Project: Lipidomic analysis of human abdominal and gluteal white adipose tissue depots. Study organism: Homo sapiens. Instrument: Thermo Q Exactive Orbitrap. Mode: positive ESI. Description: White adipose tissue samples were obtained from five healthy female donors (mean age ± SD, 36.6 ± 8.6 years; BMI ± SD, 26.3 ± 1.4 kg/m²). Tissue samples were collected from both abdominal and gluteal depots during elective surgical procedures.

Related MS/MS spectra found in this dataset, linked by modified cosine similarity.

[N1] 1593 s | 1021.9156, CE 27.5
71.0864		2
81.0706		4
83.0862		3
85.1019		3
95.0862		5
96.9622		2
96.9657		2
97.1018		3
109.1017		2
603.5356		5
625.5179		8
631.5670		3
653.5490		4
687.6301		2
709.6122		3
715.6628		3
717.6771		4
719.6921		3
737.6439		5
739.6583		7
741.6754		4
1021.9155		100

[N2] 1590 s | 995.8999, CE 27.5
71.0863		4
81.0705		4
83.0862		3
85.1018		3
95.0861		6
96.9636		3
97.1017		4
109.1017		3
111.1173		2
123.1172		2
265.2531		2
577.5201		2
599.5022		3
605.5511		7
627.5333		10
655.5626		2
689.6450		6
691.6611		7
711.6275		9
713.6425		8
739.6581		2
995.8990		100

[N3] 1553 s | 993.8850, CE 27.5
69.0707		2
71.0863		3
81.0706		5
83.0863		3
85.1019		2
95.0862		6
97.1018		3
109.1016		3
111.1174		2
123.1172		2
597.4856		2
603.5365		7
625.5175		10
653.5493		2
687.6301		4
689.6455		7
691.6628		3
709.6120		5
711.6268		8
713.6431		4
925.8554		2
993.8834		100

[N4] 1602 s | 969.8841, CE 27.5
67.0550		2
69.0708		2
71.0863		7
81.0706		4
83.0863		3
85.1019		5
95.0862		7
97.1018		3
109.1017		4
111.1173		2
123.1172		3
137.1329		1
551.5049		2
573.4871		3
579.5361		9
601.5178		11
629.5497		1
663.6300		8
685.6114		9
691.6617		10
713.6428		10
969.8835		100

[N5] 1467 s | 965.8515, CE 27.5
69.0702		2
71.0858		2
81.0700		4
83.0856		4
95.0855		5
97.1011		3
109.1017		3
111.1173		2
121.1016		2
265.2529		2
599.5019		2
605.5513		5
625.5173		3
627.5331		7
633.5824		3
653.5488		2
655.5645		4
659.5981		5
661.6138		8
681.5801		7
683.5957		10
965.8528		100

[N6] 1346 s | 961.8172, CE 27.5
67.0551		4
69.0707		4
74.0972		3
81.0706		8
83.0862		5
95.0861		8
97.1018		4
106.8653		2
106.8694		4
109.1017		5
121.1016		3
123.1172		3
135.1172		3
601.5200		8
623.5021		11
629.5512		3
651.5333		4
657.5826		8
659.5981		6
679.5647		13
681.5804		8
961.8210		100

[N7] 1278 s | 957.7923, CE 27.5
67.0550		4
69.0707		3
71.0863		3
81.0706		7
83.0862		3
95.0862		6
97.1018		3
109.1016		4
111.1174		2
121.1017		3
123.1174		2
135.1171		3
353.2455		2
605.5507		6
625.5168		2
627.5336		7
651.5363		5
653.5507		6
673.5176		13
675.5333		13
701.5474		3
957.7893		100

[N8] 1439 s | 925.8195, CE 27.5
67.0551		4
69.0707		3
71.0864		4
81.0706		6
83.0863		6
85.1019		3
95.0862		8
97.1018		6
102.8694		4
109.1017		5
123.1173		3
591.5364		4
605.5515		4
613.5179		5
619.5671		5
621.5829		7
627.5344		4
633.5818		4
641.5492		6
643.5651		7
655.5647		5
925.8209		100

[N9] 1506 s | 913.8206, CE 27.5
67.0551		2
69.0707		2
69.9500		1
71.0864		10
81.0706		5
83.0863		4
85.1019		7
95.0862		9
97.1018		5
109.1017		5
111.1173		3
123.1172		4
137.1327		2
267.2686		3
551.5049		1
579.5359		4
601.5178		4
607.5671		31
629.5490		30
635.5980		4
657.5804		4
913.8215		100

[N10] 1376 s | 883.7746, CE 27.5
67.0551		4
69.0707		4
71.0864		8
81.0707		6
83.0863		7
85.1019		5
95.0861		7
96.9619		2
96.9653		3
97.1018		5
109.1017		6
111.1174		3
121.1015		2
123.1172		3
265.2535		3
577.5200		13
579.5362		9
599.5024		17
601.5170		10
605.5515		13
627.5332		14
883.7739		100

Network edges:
N2 = N5 +C2H6 (30.0485)
N2 = N4 +C2H2 (26.0158)
N2 = N3 +H2 (2.0150)
N2 = N8 +C5H10 (70.0805)
N1 = N2 +C2H2 (26.0157)
N5 = N6 +H4 (4.0343)
N5 = N7 +H8 (8.0592)
N4 = N10 +C6H14 (86.1095)
N4 = N9 +C4H8 (56.0635)

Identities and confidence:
N2: Best ion formula, uncertain: C63H120NaO6+.
N5: Ion C61H114NaO6+, likely [M+Na]+ of C61H114O6; structure open. Likely class: Glycerolipids.
N4: Best ion formula, uncertain: C61H118NaO6+.
N3: Ion C63H118NaO6+, likely [M+Na]+ of C63H118O6; structure open. Estimated probability 0.92.
N8: Best ion formula, uncertain: C58H110NaO6+.
N1: Best ion formula, uncertain: C65H122NaO6+.
N6: Peaks explained: 681.5804 C43H78NaO4+, 679.5647 C43H76NaO4+, 659.5981 C41H80NaO4+, 623.5021 C39H68NaO4+, 95.0861 C7H11+, 81.0706 C6H9+. Best ion formula, uncertain: C61H110NaO6+.
N7: Ion C61H106NaO6+, likely [M+Na]+ of C61H106O6; structure open.
N10: Ion C55H104NaO6+, likely [M+Na]+ of C55H104O6; structure open. Likely class: Glycerolipids.
N9: Best ion formula, uncertain: C57H110NaO6+.
